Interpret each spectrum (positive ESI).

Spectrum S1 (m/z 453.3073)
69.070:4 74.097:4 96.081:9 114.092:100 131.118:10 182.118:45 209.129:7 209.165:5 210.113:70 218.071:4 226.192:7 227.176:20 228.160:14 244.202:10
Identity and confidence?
Ion formula probably C23H41N4O5+. It comes off at 3.6 min.
Fragment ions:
244.202: C12H26N3O2+
228.160: C12H22NO3+
227.176: C12H23N2O2+
226.192: C12H24N3O+
210.113: C11H16NO3+
209.165: C12H21N2O+
209.129: C11H17N2O2+
182.118: C10H16NO2+
131.118: C6H15N2O+
114.092: C6H12NO+
96.081: C6H10N+
Candidates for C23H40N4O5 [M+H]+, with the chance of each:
CC1CC(=O)N(CCCCCC(=O)NCCCCCC(=O)NCCCCCC(N)=O)C1=O (in silico) 0.11
other 0.89

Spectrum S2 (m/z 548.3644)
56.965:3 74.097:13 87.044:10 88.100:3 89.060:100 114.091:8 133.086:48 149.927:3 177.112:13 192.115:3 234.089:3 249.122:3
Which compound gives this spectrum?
Ion C24H54NO12+, likely [M+NH4]+ of C24H50O12; structure open. Class: Organooxygen compounds. It comes off at 3.6 min.
Fragment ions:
177.112: C8H17O4+
133.086: C6H13O3+
89.060: C4H9O2+
87.044: C4H7O2+
Candidates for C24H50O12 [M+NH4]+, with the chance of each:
CCOCCOCCOCCOCCOCCOCCOCCOCCOCCOCCOCCO (in silico) 0.13
other 0.87

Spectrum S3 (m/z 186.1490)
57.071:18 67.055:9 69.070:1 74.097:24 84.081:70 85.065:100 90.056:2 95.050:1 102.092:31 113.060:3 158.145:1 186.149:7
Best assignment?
Ion formula C10H20NO2+; adduct and structure open. It comes off at 3.7 min.
Fragment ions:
186.149: C10H20NO2+ precursor
102.092: C5H12NO+ (C5H8O lost)
85.065: C5H9O+
84.081: C5H10N+
74.097: C4H12N+
67.055: C5H7+
57.071: C4H9+

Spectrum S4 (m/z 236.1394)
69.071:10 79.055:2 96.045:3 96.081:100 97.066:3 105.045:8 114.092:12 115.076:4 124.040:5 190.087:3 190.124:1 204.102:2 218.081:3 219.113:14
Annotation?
Ion C12H18N3O2+, likely [M+H]+ of C12H17N3O2; structure open. It comes off at 3.3 min.
Fragment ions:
219.113: C12H15N2O2+ (NH3 lost)
124.040: C6H6NO2+
115.076: C6H11O2+
114.092: C6H12NO+
105.045: C6H5N2+
96.081: C6H10N+
69.071: C5H9+

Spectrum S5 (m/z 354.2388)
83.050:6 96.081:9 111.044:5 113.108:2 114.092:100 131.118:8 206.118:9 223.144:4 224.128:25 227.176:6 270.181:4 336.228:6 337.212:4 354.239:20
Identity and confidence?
Ion formula C18H32N3O4+; adduct and structure open. It comes off at 3.4 min.
Fragment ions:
354.239: C18H32N3O4+ precursor
227.176: C12H23N2O2+
224.128: C12H18NO3+
206.118: C12H16NO2+
131.118: C6H15N2O+
114.092: C6H12NO+
111.044: C6H7O2+
96.081: C6H10N+
83.050: C5H7O+

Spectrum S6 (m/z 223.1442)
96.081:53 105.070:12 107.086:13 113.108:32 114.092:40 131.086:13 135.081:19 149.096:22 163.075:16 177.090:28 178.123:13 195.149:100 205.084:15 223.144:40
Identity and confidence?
Ion formula C12H19N2O2+; adduct and structure open. It comes off at 3.3 min.
Fragment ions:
223.144: C12H19N2O2+ precursor
195.149: C11H19N2O+ (CO lost)
178.123: C11H16NO+ (CH3NO lost)
163.075: C10H11O2+ (C2H8N2 lost)
149.096: C10H13O+ (C2H6N2O lost)
135.081: C9H11O+ (C3H8N2O lost)
131.086: C10H11+ (C2H8N2O2 lost)
114.092: C6H12NO+
113.108: C6H13N2+
107.086: C8H11+
105.070: C8H9+
96.081: C6H10N+

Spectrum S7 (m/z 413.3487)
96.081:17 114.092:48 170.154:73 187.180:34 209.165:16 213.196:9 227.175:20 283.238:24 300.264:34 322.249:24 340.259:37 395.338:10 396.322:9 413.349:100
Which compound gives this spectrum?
Ion C22H45N4O3+, likely [M+H]+ of C22H44N4O3; structure open. It comes off at 3.3 min.
Fragment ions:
413.349: C22H45N4O3+ precursor
396.322: C22H42N3O3+ (NH3 lost)
283.238: C16H31N2O2+
227.175: C12H23N2O2+
213.196: C12H25N2O+
209.165: C12H21N2O+
187.180: C10H23N2O+
170.154: C10H20NO+
114.092: C6H12NO+
96.081: C6H10N+

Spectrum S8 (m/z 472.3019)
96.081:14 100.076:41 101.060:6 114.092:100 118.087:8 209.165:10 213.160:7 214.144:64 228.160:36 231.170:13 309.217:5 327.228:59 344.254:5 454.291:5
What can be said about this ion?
Ion C23H42N3O7+, likely [M+H]+ of C23H41N3O7; structure open. It comes off at 3.9 min.
Fragment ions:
454.291: C23H40N3O6+ (H2O lost)
231.170: C11H23N2O3+
228.160: C12H22NO3+
214.144: C11H20NO3+
213.160: C11H21N2O2+
209.165: C12H21N2O+
118.087: C5H12NO2+
114.092: C6H12NO+
101.060: C5H9O2+
100.076: C5H10NO+
96.081: C6H10N+

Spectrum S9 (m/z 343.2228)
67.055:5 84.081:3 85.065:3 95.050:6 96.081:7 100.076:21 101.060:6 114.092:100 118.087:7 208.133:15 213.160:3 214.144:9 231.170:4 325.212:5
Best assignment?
Ion C17H31N2O5+, likely [M+H]+ of C17H30N2O5; structure open. Class: Fatty Acyls. It comes off at 3.3 min.
Fragment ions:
325.212: C17H29N2O4+ (H2O lost)
231.170: C11H23N2O3+
214.144: C11H20NO3+
208.133: C12H18NO2+
118.087: C5H12NO2+
114.092: C6H12NO+
101.060: C5H9O2+
100.076: C5H10NO+
96.081: C6H10N+
95.050: C6H7O+
67.055: C5H7+

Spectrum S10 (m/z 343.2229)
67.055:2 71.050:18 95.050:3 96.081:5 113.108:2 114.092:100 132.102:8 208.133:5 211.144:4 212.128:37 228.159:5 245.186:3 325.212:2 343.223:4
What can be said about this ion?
Ion C17H31N2O5+, likely [M+H]+ of C17H30N2O5; structure open. Class: Fatty Acyls. It comes off at 3.9 min.
Fragment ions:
343.223: C17H31N2O5+ precursor
228.159: C12H22NO3+
212.128: C11H18NO3+
211.144: C11H19N2O2+
208.133: C12H18NO2+
132.102: C6H14NO2+
114.092: C6H12NO+
96.081: C6H10N+
71.050: C4H7O+
Candidates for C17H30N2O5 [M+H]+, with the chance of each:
CC(=O)CCC(=O)NCCCCCC(=O)NCCCCCC(=O)O (in silico) 0.14
other 0.86

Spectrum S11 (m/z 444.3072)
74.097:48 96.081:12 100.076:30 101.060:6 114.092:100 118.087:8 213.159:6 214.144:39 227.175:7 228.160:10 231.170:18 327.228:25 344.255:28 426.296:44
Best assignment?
Ion C22H42N3O6+, likely [M+H]+ of C22H41N3O6; structure open. It comes off at 3.5 min.
Fragment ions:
344.255: C17H34N3O4+
231.170: C11H23N2O3+
228.160: C12H22NO3+
214.144: C11H20NO3+
118.087: C5H12NO2+
114.092: C6H12NO+
101.060: C5H9O2+
100.076: C5H10NO+
96.081: C6H10N+
74.097: C4H12N+

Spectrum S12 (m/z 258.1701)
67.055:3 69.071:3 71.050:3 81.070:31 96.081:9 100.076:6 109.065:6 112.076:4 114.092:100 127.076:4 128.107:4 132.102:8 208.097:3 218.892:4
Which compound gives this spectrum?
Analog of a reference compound (CCCCCCC(=O)NCCCCCC(=O)O); mass difference +13.9793, +O -H2. Formula C13H23NO4, [M+H]+. Treat the relationship as a lead only. It comes off at 3.6 min.
Fragment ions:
132.102: C6H14NO2+
127.076: C7H11O2+
114.092: C6H12NO+
100.076: C5H10NO+
96.081: C6H10N+
69.071: C5H9+

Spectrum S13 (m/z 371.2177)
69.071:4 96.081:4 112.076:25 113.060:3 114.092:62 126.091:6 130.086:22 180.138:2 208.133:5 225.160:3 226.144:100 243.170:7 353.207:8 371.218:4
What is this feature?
Ion formula C18H31N2O6+; adduct and structure open. It comes off at 3.3 min.
Fragment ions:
371.218: C18H31N2O6+ precursor
243.170: C12H23N2O3+
226.144: C12H20NO3+
208.133: C12H18NO2+
130.086: C6H12NO2+
126.091: C7H12NO+
114.092: C6H12NO+
112.076: C6H10NO+
96.081: C6H10N+

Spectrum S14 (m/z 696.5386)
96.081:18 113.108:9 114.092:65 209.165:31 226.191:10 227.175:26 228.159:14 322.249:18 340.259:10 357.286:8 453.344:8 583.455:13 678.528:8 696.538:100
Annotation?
Ion C36H70N7O6+, likely [M+H]+ of C36H69N7O6; structure open. It comes off at 3.3 min.
Fragment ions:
696.538: C36H70N7O6+ precursor
583.455: C30H59N6O5+
340.259: C16H32N6O2+•
322.249: C16H30N6O+•
227.175: C12H23N2O2+
226.191: C12H24N3O+
209.165: C12H21N2O+
114.092: C6H12NO+
113.108: C6H13N2+
96.081: C6H10N+
Candidates, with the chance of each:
NCCCCCC(=O)NCCCCCC(=O)NCCCCCC(=O)NCCCCCC(=O)NCCCCCC(=O)NCCCCCC(N)=O as [M+H]+ (in silico) 0.19
O=C1CCCCCNC(=O)CCCCCNC(=O)CCCCCNC(=O)CCCCCNC(=O)CCCCCNC(=O)CCCCCN1 as [M+NH4]+ 0.03
other 0.78

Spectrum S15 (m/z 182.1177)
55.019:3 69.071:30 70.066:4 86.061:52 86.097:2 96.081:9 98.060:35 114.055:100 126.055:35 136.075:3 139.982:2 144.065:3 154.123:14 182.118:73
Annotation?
Ion formula C10H16NO2+; adduct and structure open. It comes off at 3.9 min.
Fragment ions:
182.118: C10H16NO2+ precursor
154.123: C9H16NO+ (CO lost)
126.055: C6H8NO2+ (C4H8 lost)
114.055: C5H8NO2+ (C5H8 lost)
98.060: C5H8NO+ (C5H8O lost)
96.081: C6H10N+ (C4H6O2 lost)
86.061: C4H8NO+ (C6H8O lost)
69.071: C5H9+

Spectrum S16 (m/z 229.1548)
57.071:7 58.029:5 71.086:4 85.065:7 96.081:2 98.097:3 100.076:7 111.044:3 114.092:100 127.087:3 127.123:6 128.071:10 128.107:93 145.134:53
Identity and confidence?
Ion C11H21N2O3+, likely [M+H]+ of C11H20N2O3; structure open. It comes off at 3.7 min.
Fragment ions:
145.134: C7H17N2O+ (C4H4O2 lost)
128.107: C7H14NO+
128.071: C6H10NO2+
127.123: C7H15N2+
114.092: C6H12NO+
100.076: C5H10NO+
85.065: C5H9O+
71.086: C5H11+
58.029: C2H4NO+
57.071: C4H9+
Candidates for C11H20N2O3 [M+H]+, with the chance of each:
Oximoaspergillimide, CC(C)CC(=O)NC(=O)C(CC(C)C)=NO 0.30
other 0.70

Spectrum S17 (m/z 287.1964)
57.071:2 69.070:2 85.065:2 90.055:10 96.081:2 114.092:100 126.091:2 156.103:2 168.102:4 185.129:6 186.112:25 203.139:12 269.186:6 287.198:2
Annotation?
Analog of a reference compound (CCCCC(=O)NCCCCCC(=O)O); mass difference +71.0371, +C3H5NO. That gives C14H26N2O4 ([M+H]+). The formula is firmer than the structure. It comes off at 3.8 min.
Fragment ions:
287.198: C14H27N2O4+ precursor
203.139: C9H19N2O3+ (C5H8O lost)
185.129: C9H17N2O2+
168.102: C9H14NO2+
156.103: C8H14NO2+
126.091: C7H12NO+
114.092: C6H12NO+
96.081: C6H10N+
85.065: C5H9O+
69.070: C5H9+
57.071: C4H9+

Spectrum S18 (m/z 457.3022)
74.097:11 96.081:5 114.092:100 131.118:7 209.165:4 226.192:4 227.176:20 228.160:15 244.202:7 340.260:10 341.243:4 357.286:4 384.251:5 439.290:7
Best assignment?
Ion C22H41N4O6+, likely [M+H]+ of C22H40N4O6; structure open. It comes off at 3.3 min.
Fragment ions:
384.251: C19H34N3O5+ (C3H7NO lost)
340.260: C18H34N3O3+
244.202: C12H26N3O2+
228.160: C12H22NO3+
227.176: C12H23N2O2+
131.118: C6H15N2O+
114.092: C6H12NO+
96.081: C6H10N+
74.097: C4H12N+

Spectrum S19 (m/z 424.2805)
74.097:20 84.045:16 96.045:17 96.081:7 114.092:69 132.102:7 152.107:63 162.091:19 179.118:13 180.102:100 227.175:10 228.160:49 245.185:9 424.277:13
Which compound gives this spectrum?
Ion formula C22H38N3O5+; adduct and structure open. It comes off at 3.8 min.
Fragment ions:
228.160: C12H22NO3+
227.175: C12H23N2O2+
180.102: C10H14NO2+
179.118: C10H15N2O+
162.091: C10H12NO+
152.107: C9H14NO+
132.102: C6H14NO2+
114.092: C6H12NO+
96.081: C6H10N+
96.045: C5H6NO+
84.045: C4H6NO+
74.097: C4H12N+

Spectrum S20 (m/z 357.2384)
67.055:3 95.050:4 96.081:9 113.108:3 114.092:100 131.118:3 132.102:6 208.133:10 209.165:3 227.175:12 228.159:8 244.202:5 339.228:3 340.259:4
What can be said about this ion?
Ion C18H33N2O5+, likely [M+H]+ of C18H32N2O5; structure open. Class: Fatty Acyls. It comes off at 3.7 min.
Fragment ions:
228.159: C12H22NO3+
227.175: C12H23N2O2+
208.133: C12H18NO2+
132.102: C6H14NO2+
114.092: C6H12NO+
96.081: C6H10N+
Candidates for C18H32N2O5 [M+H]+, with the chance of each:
CC(=O)CCCC(=O)NCCCCCC(=O)NCCCCCC(=O)O (in silico) 0.19
other 0.81

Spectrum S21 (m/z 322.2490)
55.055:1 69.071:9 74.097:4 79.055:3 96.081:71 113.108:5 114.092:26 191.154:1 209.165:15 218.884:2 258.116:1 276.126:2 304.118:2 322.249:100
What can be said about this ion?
Ion formula C18H32N3O2+; adduct and structure open. It comes off at 3.5 min.
Fragment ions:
322.249: C18H32N3O2+ precursor
209.165: C12H21N2O+
114.092: C6H12NO+
113.108: C6H13N2+
96.081: C6H10N+
79.055: C6H7+
74.097: C4H12N+
69.071: C5H9+
Candidates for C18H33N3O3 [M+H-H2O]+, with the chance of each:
O=C1CCCCCNC(=O)CCCCCNC(=O)CCCCCN1 0.13
other 0.87

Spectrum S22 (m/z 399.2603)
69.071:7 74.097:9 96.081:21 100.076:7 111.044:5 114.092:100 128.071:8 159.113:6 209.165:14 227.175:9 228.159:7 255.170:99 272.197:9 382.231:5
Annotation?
Ion formula C19H35N4O5+; adduct and structure open. It comes off at 3.2 min.
Fragment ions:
255.170: C13H23N2O3+
227.175: C12H23N2O2+
209.165: C12H21N2O+
159.113: C7H15N2O2+
128.071: C6H10NO2+
114.092: C6H12NO+
111.044: C6H7O2+
100.076: C5H10NO+
96.081: C6H10N+
74.097: C4H12N+
69.071: C5H9+

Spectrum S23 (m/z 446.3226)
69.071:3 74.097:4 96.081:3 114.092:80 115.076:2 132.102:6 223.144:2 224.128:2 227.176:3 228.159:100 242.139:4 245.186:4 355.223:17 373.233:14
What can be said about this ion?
Ion C22H44N3O6+, likely [M+NH4]+ of C22H40N2O6; structure open. Class: Fatty Acyls. It comes off at 3.8 min.
Fragment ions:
228.159: C12H22NO3+
132.102: C6H14NO2+
114.092: C6H12NO+
74.097: C4H12N+
Candidates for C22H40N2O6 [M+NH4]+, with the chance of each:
CC(C)(C)OC(=O)CCCCC(=O)NCCCCCC(=O)NCCCCCC(=O)O (in silico) 0.14
other 0.86

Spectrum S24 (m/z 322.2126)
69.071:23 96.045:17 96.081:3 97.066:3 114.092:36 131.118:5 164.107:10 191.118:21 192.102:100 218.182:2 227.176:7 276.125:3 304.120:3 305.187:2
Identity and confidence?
Ion formula C17H28N3O3+; adduct and structure open. It comes off at 3.2 min.
Fragment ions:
227.176: C12H23N2O2+ (C5H5NO lost)
192.102: C11H14NO2+
191.118: C11H15N2O+
164.107: C10H14NO+
131.118: C6H15N2O+
114.092: C6H12NO+
96.045: C5H6NO+
69.071: C5H9+

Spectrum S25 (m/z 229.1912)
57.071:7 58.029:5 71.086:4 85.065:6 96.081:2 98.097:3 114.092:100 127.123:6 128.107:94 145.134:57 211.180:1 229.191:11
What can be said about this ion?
Ion C12H25N2O2+, likely [M+H]+ of C12H24N2O2; structure open. It comes off at 3.7 min.
Fragment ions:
229.191: C12H25N2O2+ precursor
145.134: C7H17N2O+ (C5H8O lost)
128.107: C7H14NO+
127.123: C7H15N2+
114.092: C6H12NO+
85.065: C5H9O+
71.086: C5H11+
58.029: C2H4NO+
57.071: C4H9+

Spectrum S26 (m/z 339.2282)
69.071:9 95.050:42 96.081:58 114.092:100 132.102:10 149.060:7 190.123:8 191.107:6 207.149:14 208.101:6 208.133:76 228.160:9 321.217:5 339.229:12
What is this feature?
Ion formula C18H31N2O4+; adduct and structure open. It comes off at 3.8 min.
Fragment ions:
339.229: C18H31N2O4+ precursor
228.160: C12H22NO3+
208.133: C12H18NO2+
207.149: C12H19N2O+
191.107: C12H15O2+
190.123: C12H16NO+
149.060: C9H9O2+
132.102: C6H14NO2+
114.092: C6H12NO+
96.081: C6H10N+
95.050: C6H7O+
69.071: C5H9+

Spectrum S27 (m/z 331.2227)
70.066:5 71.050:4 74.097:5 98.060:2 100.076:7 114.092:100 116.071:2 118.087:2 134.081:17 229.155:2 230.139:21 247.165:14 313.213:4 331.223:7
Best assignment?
Ion C16H31N2O5+, likely [M+H]+ of C16H30N2O5; structure open. It comes off at 3.7 min.
Fragment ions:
331.223: C16H31N2O5+ precursor
313.213: C16H29N2O4+ (H2O lost)
247.165: C11H23N2O4+ (C5H8O lost)
230.139: C11H20NO4+
134.081: C5H12NO3+
114.092: C6H12NO+
100.076: C5H10NO+
74.097: C4H12N+
70.066: C4H8N+

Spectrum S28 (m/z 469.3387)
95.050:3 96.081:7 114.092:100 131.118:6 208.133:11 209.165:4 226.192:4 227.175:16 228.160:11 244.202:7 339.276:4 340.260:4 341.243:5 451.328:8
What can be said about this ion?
Ion C24H45N4O5+, likely [M+H]+ of C24H44N4O5; structure open. It comes off at 3.7 min.
Fragment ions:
340.260: C18H34N3O3+
244.202: C12H26N3O2+
228.160: C12H22NO3+
227.175: C12H23N2O2+
226.192: C12H24N3O+
208.133: C12H18NO2+
131.118: C6H15N2O+
114.092: C6H12NO+
96.081: C6H10N+
Candidates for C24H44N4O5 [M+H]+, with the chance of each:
CC(=O)CCCC(=O)NCCCCCC(=O)NCCCCCC(=O)NCCCCCC(N)=O (in silico) 0.12
other 0.88

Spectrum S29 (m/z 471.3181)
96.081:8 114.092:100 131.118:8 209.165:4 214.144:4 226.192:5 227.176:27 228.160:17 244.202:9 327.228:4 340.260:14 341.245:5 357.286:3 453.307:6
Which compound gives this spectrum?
Ion formula C23H43N4O6+; adduct and structure open. Class: Fatty Acyls. It comes off at 3.4 min.
Fragment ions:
341.245: C18H33N2O4+
340.260: C18H34N3O3+
244.202: C12H26N3O2+
228.160: C12H22NO3+
227.176: C12H23N2O2+
226.192: C12H24N3O+
209.165: C12H21N2O+
131.118: C6H15N2O+
114.092: C6H12NO+
96.081: C6H10N+

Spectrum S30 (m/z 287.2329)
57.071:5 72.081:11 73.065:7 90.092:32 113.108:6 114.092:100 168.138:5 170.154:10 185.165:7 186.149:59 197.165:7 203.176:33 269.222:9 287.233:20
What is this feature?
Ion C15H31N2O3+, likely [M+H]+ of C15H30N2O3; structure open. Class: Fatty Acyls. It comes off at 3.9 min.
Fragment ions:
287.233: C15H31N2O3+ precursor
203.176: C10H23N2O2+ (C5H8O lost)
197.165: C11H21N2O+ (C4H10O2 lost)
186.149: C10H20NO2+
185.165: C10H21N2O+
170.154: C10H20NO+
168.138: C10H18NO+
114.092: C6H12NO+
113.108: C6H13N2+
90.092: C4H12NO+
73.065: C4H9O+
72.081: C4H10N+
57.071: C4H9+

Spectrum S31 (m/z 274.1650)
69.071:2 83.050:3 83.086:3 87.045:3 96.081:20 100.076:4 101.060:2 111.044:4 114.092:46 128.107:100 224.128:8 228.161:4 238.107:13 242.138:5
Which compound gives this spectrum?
Ion C13H24NO5+, likely [M+H]+ of C13H23NO5; structure open. It comes off at 3.5 min.
Fragment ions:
224.128: C12H18NO3+ (CH6O2 lost)
128.107: C7H14NO+
114.092: C6H12NO+
100.076: C5H10NO+
96.081: C6H10N+
Candidates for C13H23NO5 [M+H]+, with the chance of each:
O=C(O)CCCCCCNC(=O)CCCCC(=O)O (in silico) 0.08
6-[(6-methoxy-6-oxohexyl)amino]-6-oxohexanoic acid, COC(=O)CCCCCNC(=O)CCCCC(=O)O 0.04
other 0.88

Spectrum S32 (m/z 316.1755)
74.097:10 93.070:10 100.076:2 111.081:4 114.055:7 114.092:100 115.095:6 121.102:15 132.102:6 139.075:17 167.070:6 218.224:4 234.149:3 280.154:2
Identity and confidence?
Ion C15H26NO6+, likely [M+H]+ of C15H25NO6; structure open. It comes off at 3.5 min.
Fragment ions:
167.070: C9H11O3+
139.075: C8H11O2+
132.102: C6H14NO2+
121.102: C9H13+
114.092: C6H12NO+
114.055: C5H8NO2+
93.070: C7H9+
74.097: C4H12N+

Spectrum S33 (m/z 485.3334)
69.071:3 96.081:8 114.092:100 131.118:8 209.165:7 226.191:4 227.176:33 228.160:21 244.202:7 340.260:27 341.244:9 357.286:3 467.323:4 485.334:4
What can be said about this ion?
Ion C24H45N4O6+, likely [M+H]+ of C24H44N4O6; structure open. Class: Carboxylic acids and derivatives. It comes off at 3.7 min.
Fragment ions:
485.334: C24H45N4O6+ precursor
244.202: C12H26N3O2+
228.160: C12H22NO3+
227.176: C12H23N2O2+
226.191: C12H24N3O+
209.165: C12H21N2O+
131.118: C6H15N2O+
114.092: C6H12NO+
96.081: C6H10N+

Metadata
Source given for the study: environmental samples
MS platform: Q Exactive HF
Preparation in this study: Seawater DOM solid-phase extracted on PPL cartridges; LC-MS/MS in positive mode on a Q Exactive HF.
This injection: setting: incubation experiment E1; method: LC-MS/MS positive mode, Q Exactive HF; material: seawater dissolved organic matter; extract: PPL solid-phase extraction
Title: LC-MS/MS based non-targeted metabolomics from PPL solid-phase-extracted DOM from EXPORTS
Keywords: DOM, LC-MS/MS
